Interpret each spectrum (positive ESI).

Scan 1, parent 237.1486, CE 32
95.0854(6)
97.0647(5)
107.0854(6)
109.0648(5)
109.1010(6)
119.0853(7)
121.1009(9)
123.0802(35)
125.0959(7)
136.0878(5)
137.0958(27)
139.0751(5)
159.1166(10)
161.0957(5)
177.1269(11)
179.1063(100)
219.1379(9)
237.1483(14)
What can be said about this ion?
The ion is C14H21O3+. Estimated probability 1.00. It comes off at 1.8 min.
Assigned peaks: 95.0854 C7H11+ loss of C7H10O3; 97.0647 C6H9O+ loss of C8H12O2; 107.0854 C8H11+ loss of C6H10O3; 109.0648 C7H9O+ loss of C7H12O2; 109.1010 C8H13+ loss of C6H8O3; 119.0853 C9H11+ loss of C5H10O3; 125.0959 C8H13O+ loss of C6H8O2; 137.0958 C9H13O+ loss of C5H8O2; 139.0751 C8H11O2+ loss of C6H10O; 159.1166 C12H15+ loss of C2H6O3; 161.0957 C11H13O+ loss of C3H8O2; 177.1269 C12H17O+ loss of C2H4O2; 179.1063 C11H15O2+ loss of C3H6O; 219.1379 C14H19O2+ loss of H2O; 237.1483 C14H21O3+ (precursor)

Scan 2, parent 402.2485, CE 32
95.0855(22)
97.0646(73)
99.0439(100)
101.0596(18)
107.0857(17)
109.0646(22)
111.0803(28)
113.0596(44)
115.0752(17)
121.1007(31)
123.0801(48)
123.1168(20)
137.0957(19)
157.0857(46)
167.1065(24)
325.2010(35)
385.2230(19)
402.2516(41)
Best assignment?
Ion formula probably C20H36NO7+. Estimated probability 0.80. It comes off at 1.8 min.
Assigned peaks: 95.0855 C7H11+; 97.0646 C6H9O+; 99.0439 C5H7O2+; 101.0596 C5H9O2+; 107.0857 C8H11+; 109.0646 C7H9O+; 111.0803 C7H11O+; 113.0596 C6H9O2+; 115.0752 C6H11O2+; 137.0957 C9H13O+; 157.0857 C8H13O3+; 167.1065 C10H15O2+; 325.2010 C18H29O5+ loss of C2H7NO2; 385.2230 C20H33O7+ loss of NH3; 402.2516 C20H36NO7+ (precursor)

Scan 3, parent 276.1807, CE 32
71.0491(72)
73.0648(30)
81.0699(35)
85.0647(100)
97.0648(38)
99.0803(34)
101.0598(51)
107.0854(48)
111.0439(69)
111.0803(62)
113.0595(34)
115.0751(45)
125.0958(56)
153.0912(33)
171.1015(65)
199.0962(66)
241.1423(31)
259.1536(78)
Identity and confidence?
Ion formula probably C13H26NO5+. Estimated probability 0.86. It comes off at 1.8 min.
Assigned peaks: 71.0491 C4H7O+; 73.0648 C4H9O+; 81.0699 C6H9+ loss of C7H17NO5; 85.0647 C5H9O+ loss of C8H17NO4; 97.0648 C6H9O+ loss of C7H17NO4; 99.0803 C6H11O+ loss of C7H15NO4; 101.0598 C5H9O2+ loss of C8H17NO3; 107.0854 C8H11+ loss of C5H15NO5; 111.0439 C6H7O2+ loss of C7H19NO3; 111.0803 C7H11O+ loss of C6H15NO4; 113.0595 C6H9O2+ loss of C7H17NO3; 115.0751 C6H11O2+ loss of C7H15NO3; 125.0958 C8H13O+ loss of C5H13NO4; 171.1015 C9H15O3+ loss of C4H11NO2; 199.0962 C10H15O4+ loss of C3H11NO; 241.1423 C13H21O4+ loss of H2O + NH3; 259.1536 C13H23O5+ loss of NH3

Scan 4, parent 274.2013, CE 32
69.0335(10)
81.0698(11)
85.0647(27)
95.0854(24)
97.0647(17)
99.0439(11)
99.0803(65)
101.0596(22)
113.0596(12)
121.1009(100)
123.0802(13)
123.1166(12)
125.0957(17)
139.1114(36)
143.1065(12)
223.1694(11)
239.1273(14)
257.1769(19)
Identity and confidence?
The ion is C14H28NO4+. Estimated probability 0.98. It comes off at 1.8 min.
Assigned peaks: 69.0335 C4H5O+; 81.0698 C6H9+ loss of C8H19NO4; 85.0647 C5H9O+ loss of C9H19NO3; 95.0854 C7H11+ loss of C7H17NO4; 97.0647 C6H9O+ loss of C8H19NO3; 99.0439 C5H7O2+ loss of C9H21NO2; 99.0803 C6H11O+ loss of C8H17NO3; 101.0596 C5H9O2+ loss of C9H19NO2; 113.0596 C6H9O2+ loss of C8H19NO2; 125.0957 C8H13O+ loss of C6H15NO3; 139.1114 C9H15O+ loss of C5H13NO3; 143.1065 C8H15O2+ loss of C6H13NO2

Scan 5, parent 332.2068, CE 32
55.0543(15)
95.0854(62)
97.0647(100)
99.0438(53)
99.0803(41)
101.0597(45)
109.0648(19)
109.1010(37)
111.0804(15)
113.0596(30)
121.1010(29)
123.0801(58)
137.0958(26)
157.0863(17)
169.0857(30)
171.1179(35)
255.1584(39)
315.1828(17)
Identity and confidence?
The ion is C16H30NO6+. Estimated probability 0.97. It comes off at 1.8 min.
Assigned peaks: 55.0543 C4H7+; 95.0854 C7H11+; 97.0647 C6H9O+; 99.0438 C5H7O2+; 99.0803 C6H11O+; 101.0597 C5H9O2+; 109.0648 C7H9O+; 109.1010 C8H13+; 111.0804 C7H11O+; 113.0596 C6H9O2+; 137.0958 C9H13O+ loss of C7H17NO5; 157.0863 C8H13O3+ loss of C8H17NO3; 169.0857 C9H13O3+ loss of C7H17NO3; 255.1584 C14H23O4+ loss of C2H7NO2

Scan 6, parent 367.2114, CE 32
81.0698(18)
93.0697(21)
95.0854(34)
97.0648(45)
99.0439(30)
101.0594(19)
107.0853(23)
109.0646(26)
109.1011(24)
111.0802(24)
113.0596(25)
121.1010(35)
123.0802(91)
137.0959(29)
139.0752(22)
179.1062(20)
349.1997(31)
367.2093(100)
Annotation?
Ion formula probably C20H31O6+. Estimated probability 0.82. It comes off at 1.8 min.
Assigned peaks: 81.0698 C6H9+; 93.0697 C7H9+; 95.0854 C7H11+; 97.0648 C6H9O+; 99.0439 C5H7O2+; 101.0594 C5H9O2+; 107.0853 C8H11+; 109.0646 C7H9O+; 109.1011 C8H13+; 111.0802 C7H11O+; 113.0596 C6H9O2+; 137.0959 C9H13O+; 139.0752 C8H11O2+; 179.1062 C11H15O2+ loss of C9H16O4; 349.1997 C20H29O5+ loss of H2O; 367.2093 C20H31O6+ (precursor)

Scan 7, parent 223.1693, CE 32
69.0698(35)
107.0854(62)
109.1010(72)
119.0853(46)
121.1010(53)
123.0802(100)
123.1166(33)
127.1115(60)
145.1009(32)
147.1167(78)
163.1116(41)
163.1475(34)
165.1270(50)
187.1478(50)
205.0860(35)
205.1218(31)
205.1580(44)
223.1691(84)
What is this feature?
The ion is C14H23O2+. Estimated probability 1.00. It comes off at 1.8 min.
Assigned peaks: 69.0698 C5H9+ loss of C9H14O2; 107.0854 C8H11+ loss of C6H12O2; 109.1010 C8H13+ loss of C6H10O2; 119.0853 C9H11+ loss of C5H12O2; 127.1115 C8H15O+ loss of C6H8O; 145.1009 C11H13+ loss of C3H10O2; 147.1167 C11H15+ loss of C3H8O2; 163.1116 C11H15O+ loss of C3H8O; 163.1475 C12H19+ loss of C2H4O2; 165.1270 C11H17O+ loss of C3H6O; 187.1478 C14H19+ loss of 2 H2O; 205.1580 C14H21O+ loss of H2O; 223.1691 C14H23O2+ (precursor)

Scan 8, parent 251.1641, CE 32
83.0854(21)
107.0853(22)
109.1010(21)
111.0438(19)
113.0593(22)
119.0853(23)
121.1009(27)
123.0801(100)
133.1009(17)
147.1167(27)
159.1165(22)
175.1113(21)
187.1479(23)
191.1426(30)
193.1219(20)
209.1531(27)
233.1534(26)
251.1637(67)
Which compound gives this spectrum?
Ion C15H23O3+, likely [M+H]+ of C15H22O3; structure open. Estimated probability 0.78. It comes off at 1.9 min.
Assigned peaks: 83.0854 C6H11+ loss of C9H12O3; 107.0853 C8H11+ loss of C7H12O3; 109.1010 C8H13+ loss of C7H10O3; 111.0438 C6H7O2+ loss of C9H16O; 113.0593 C6H9O2+ loss of C9H14O; 119.0853 C9H11+ loss of C6H12O3; 133.1009 C10H13+ loss of C5H10O3; 147.1167 C11H15+ loss of C4H8O3; 159.1165 C12H15+ loss of C3H8O3; 175.1113 C12H15O+ loss of C3H8O2; 187.1479 C14H19+ loss of CH2O2 + H2O; 191.1426 C13H19O+ loss of C2H4O2; 193.1219 C12H17O2+ loss of C3H6O; 209.1531 C13H21O2+ loss of C2H2O; 233.1534 C15H21O2+ loss of H2O; 251.1637 C15H23O3+ (precursor)

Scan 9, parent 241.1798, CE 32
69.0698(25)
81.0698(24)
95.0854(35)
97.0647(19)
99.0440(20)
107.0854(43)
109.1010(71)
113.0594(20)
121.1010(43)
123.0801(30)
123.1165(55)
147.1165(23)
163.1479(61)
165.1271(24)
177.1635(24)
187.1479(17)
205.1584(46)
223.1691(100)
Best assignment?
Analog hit: 7-methylidene-10-oxo-4-propan-2-ylundec-5-enoic acid | C=C(C=CC(CCC(=O)O)C(C)C)CCC(C)=O | [M+H]+ | delta -12.0000 | -C. (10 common, 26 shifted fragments) That gives C14H24O3 ([M+H]+). Treat the relationship as a lead only. It comes off at 1.9 min.
Assigned peaks: 69.0698 C5H9+ loss of C9H16O3; 81.0698 C6H9+ loss of C8H16O3; 95.0854 C7H11+ loss of C7H14O3; 97.0647 C6H9O+ loss of C8H16O2; 99.0440 C5H7O2+ loss of C9H18O; 107.0854 C8H11+ loss of C6H14O3; 109.1010 C8H13+ loss of C6H12O3; 147.1165 C11H15+ loss of C3H10O3; 163.1479 C12H19+ loss of C2H6O3; 165.1271 C11H17O+ loss of C3H8O2; 177.1635 C13H21+ loss of CH2O2 + H2O; 187.1479 C14H19+ loss of 3 H2O; 205.1584 C14H21O+ loss of 2 H2O; 223.1691 C14H23O2+ loss of H2O

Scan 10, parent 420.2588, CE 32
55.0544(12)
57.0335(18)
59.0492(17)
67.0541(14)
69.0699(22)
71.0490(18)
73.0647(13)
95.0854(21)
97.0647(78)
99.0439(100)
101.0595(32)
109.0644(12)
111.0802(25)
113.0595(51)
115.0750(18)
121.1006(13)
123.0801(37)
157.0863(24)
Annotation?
Ion C20H38NO8+, likely [M+NH4]+ of C20H34O8; structure open. Estimated probability 0.91. It comes off at 1.9 min.
Assigned peaks: 55.0544 C4H7+; 57.0335 C3H5O+; 59.0492 C3H7O+; 67.0541 C5H7+; 69.0699 C5H9+; 71.0490 C4H7O+; 73.0647 C4H9O+; 95.0854 C7H11+; 97.0647 C6H9O+; 99.0439 C5H7O2+; 101.0595 C5H9O2+; 109.0644 C7H9O+; 111.0802 C7H11O+; 113.0595 C6H9O2+; 115.0750 C6H11O2+; 157.0863 C8H13O3+

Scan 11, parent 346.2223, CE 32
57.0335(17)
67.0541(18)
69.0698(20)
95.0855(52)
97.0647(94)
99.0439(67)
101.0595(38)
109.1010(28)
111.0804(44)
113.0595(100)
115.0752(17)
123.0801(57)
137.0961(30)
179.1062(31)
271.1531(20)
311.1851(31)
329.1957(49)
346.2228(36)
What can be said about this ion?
The ion is C17H32NO6+. Estimated probability 0.95. It comes off at 1.9 min.
Assigned peaks: 57.0335 C3H5O+; 67.0541 C5H7+; 69.0698 C5H9+; 95.0855 C7H11+; 97.0647 C6H9O+; 99.0439 C5H7O2+; 101.0595 C5H9O2+; 109.1010 C8H13+; 111.0804 C7H11O+; 113.0595 C6H9O2+; 115.0752 C6H11O2+; 137.0961 C9H13O+; 179.1062 C11H15O2+ loss of C6H17NO4; 271.1531 C14H23O5+ loss of C3H9NO; 311.1851 C17H27O5+ loss of H2O + NH3; 329.1957 C17H29O6+ loss of NH3; 346.2228 C17H32NO6+ (precursor)

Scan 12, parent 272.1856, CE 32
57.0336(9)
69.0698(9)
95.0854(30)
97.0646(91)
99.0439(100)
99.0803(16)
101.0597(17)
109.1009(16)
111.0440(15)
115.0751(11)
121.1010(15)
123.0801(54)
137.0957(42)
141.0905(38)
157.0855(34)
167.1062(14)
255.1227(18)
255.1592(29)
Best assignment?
The ion is C14H26NO4+. Estimated probability 1.00. It comes off at 1.9 min.
Assigned peaks: 57.0336 C3H5O+; 69.0698 C5H9+; 95.0854 C7H11+ loss of C7H15NO4; 97.0646 C6H9O+ loss of C8H17NO3; 99.0439 C5H7O2+ loss of C9H19NO2; 99.0803 C6H11O+ loss of C8H15NO3; 101.0597 C5H9O2+ loss of C9H17NO2; 109.1009 C8H13+ loss of C6H13NO4; 111.0440 C6H7O2+ loss of C8H19NO2; 115.0751 C6H11O2+ loss of C8H15NO2; 137.0957 C9H13O+ loss of C5H13NO3; 141.0905 C8H13O2+ loss of C6H13NO2; 157.0855 C8H13O3+ loss of C6H13NO; 167.1062 C10H15O2+ loss of C4H11NO2; 255.1592 C14H23O4+ loss of NH3

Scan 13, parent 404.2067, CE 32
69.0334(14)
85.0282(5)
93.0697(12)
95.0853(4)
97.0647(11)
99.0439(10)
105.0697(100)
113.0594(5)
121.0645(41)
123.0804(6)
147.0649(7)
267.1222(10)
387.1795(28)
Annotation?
Ion C22H30NO6+, likely [M+NH4]+ of C22H26O6; structure open. Estimated probability 0.94. It comes off at 1.9 min.
Assigned peaks: 69.0334 C4H5O+; 85.0282 C4H5O2+; 93.0697 C7H9+; 95.0853 C7H11+; 97.0647 C6H9O+; 99.0439 C5H7O2+; 105.0697 C8H9+; 113.0594 C6H9O2+; 121.0645 C8H9O+; 147.0649 C6H11O4+; 267.1222 C14H19O5+ loss of C8H11NO; 387.1795 C22H27O6+ loss of NH3
Structure candidates for C22H26O6 [M+NH4]+, most likely first: Cc1ccc(C2OC3COC(c4ccc(C)cc4)OC3C(C(O)CO)O2)cc1: 47%; Cc1cccc(C2OC3COC(c4cccc(C)c4)OC3C(C(O)CO)O2)c1: 6%; Cc1ccccc1C1OC2COC(c3ccccc3C)OC2C(C(O)CO)O1: 5%; Cc1ccc(C2OCC(C3OC(c4ccc(C)cc4)OC3C(O)CO)O2)cc1: 4%; something else: 38%

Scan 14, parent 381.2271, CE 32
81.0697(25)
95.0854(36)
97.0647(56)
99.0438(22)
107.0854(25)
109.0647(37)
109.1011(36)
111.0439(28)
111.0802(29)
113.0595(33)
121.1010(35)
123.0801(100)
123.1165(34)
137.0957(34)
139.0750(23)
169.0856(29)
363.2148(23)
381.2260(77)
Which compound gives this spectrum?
The ion is C21H33O6+. Estimated probability 0.99. It comes off at 2.0 min.
Assigned peaks: 81.0697 C6H9+; 95.0854 C7H11+; 97.0647 C6H9O+; 99.0438 C5H7O2+; 107.0854 C8H11+; 109.0647 C7H9O+; 109.1011 C8H13+; 111.0439 C6H7O2+; 111.0802 C7H11O+; 113.0595 C6H9O2+; 137.0957 C9H13O+; 139.0750 C8H11O2+; 169.0856 C9H13O3+; 363.2148 C21H31O5+ loss of H2O; 381.2260 C21H33O6+ (precursor)

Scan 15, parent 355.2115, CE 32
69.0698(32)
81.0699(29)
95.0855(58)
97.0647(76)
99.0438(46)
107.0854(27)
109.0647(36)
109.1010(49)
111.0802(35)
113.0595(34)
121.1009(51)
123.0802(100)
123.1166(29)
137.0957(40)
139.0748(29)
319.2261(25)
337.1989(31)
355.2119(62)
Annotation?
The ion is C19H31O6+. Estimated probability 0.98. It comes off at 2.0 min.
Assigned peaks: 69.0698 C5H9+; 81.0699 C6H9+; 95.0855 C7H11+; 97.0647 C6H9O+; 99.0438 C5H7O2+; 107.0854 C8H11+; 109.0647 C7H9O+; 109.1010 C8H13+; 111.0802 C7H11O+; 113.0595 C6H9O2+; 137.0957 C9H13O+; 139.0748 C8H11O2+; 337.1989 C19H29O5+ loss of H2O; 355.2119 C19H31O6+ (precursor)

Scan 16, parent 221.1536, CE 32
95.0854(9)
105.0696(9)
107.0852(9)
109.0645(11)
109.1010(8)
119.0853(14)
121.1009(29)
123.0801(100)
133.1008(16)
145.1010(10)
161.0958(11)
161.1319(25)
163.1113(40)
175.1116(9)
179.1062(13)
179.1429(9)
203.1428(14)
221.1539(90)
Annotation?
The ion is C14H21O2+. Estimated probability 1.00. It comes off at 2.0 min.
Assigned peaks: 95.0854 C7H11+ loss of C7H10O2; 105.0696 C8H9+ loss of C6H12O2; 107.0852 C8H11+ loss of C6H10O2; 109.0645 C7H9O+ loss of C7H12O; 109.1010 C8H13+ loss of C6H8O2; 119.0853 C9H11+ loss of C5H10O2; 133.1008 C10H13+ loss of C4H8O2; 145.1010 C11H13+ loss of C3H8O2; 161.0958 C11H13O+ loss of C3H8O; 161.1319 C12H17+ loss of C2H4O2; 163.1113 C11H15O+ loss of C3H6O; 175.1116 C12H15O+ loss of C2H6O; 179.1062 C11H15O2+ loss of C3H6; 179.1429 C12H19O+ loss of C2H2O; 203.1428 C14H19O+ loss of H2O; 221.1539 C14H21O2+ (precursor)

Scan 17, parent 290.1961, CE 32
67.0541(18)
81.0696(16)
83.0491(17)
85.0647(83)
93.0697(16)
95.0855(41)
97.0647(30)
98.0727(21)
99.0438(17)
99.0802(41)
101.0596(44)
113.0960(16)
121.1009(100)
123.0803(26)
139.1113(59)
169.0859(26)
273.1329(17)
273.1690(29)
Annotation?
The ion is C14H28NO5+. Estimated probability 1.00. It comes off at 2.0 min.
Assigned peaks: 67.0541 C5H7+; 81.0696 C6H9+; 83.0491 C5H7O+; 85.0647 C5H9O+; 93.0697 C7H9+ loss of C7H19NO5; 95.0855 C7H11+ loss of C7H17NO5; 97.0647 C6H9O+ loss of C8H19NO4; 99.0438 C5H7O2+ loss of C9H21NO3; 99.0802 C6H11O+ loss of C8H17NO4; 101.0596 C5H9O2+ loss of C9H19NO3; 113.0960 C7H13O+ loss of C7H15NO4; 139.1113 C9H15O+ loss of C5H13NO4; 273.1690 C14H25O5+ loss of NH3

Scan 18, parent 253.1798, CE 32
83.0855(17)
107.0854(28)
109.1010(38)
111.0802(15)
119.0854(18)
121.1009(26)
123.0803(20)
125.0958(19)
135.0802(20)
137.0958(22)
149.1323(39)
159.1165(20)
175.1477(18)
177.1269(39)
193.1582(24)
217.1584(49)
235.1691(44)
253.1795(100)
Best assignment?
Ion C15H25O3+, likely [M+H]+ of C15H24O3; structure open. Estimated probability 0.82. It comes off at 2.0 min.
Assigned peaks: 83.0855 C6H11+ loss of C9H14O3; 107.0854 C8H11+ loss of C7H14O3; 109.1010 C8H13+ loss of C7H12O3; 111.0802 C7H11O+ loss of C8H14O2; 119.0854 C9H11+ loss of C6H14O3; 125.0958 C8H13O+ loss of C7H12O2; 135.0802 C9H11O+ loss of C6H14O2; 137.0958 C9H13O+ loss of C6H12O2; 149.1323 C11H17+ loss of C4H8O3; 159.1165 C12H15+ loss of C3H10O3; 175.1477 C13H19+ loss of C2H6O3; 177.1269 C12H17O+ loss of C3H8O2; 193.1582 C13H21O+ loss of C2H4O2; 217.1584 C15H21O+ loss of 2 H2O; 235.1691 C15H23O2+ loss of H2O; 253.1795 C15H25O3+ (precursor)

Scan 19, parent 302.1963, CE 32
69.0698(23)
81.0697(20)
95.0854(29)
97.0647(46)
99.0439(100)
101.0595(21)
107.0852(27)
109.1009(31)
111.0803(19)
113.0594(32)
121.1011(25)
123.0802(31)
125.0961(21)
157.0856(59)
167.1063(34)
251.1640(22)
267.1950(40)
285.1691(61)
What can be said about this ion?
Ion C15H28NO5+, likely [M+NH4]+ of C15H24O5; structure open. Estimated probability 0.91. It comes off at 2.0 min.
Assigned peaks: 69.0698 C5H9+; 81.0697 C6H9+; 95.0854 C7H11+; 97.0647 C6H9O+; 99.0439 C5H7O2+; 101.0595 C5H9O2+; 107.0852 C8H11+ loss of C7H17NO5; 109.1009 C8H13+ loss of C7H15NO5; 111.0803 C7H11O+ loss of C8H17NO4; 113.0594 C6H9O2+ loss of C9H19NO3; 125.0961 C8H13O+ loss of C7H15NO4; 157.0856 C8H13O3+ loss of C7H15NO2; 167.1063 C10H15O2+ loss of C5H13NO3; 285.1691 C15H25O5+ loss of NH3

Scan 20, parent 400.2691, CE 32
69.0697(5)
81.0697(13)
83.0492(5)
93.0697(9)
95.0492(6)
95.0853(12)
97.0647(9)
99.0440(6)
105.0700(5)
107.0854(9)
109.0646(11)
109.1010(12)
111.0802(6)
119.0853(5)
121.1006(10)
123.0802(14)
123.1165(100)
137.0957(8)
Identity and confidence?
Ion C21H38NO6+, likely [M+NH4]+ of C21H34O6; structure open. Estimated probability 0.97. It comes off at 2.0 min.
Assigned peaks: 69.0697 C5H9+; 81.0697 C6H9+; 83.0492 C5H7O+; 93.0697 C7H9+; 95.0492 C6H7O+; 95.0853 C7H11+; 97.0647 C6H9O+; 99.0440 C5H7O2+; 105.0700 C8H9+; 107.0854 C8H11+; 109.0646 C7H9O+; 109.1010 C8H13+; 111.0802 C7H11O+; 119.0853 C9H11+; 137.0957 C9H13O+

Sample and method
Organism: Mus musculus
MS platform: Thermo Q Exactive HF hybrid Orbitrap
Run details: medium: standard chow diet; material: liver
Data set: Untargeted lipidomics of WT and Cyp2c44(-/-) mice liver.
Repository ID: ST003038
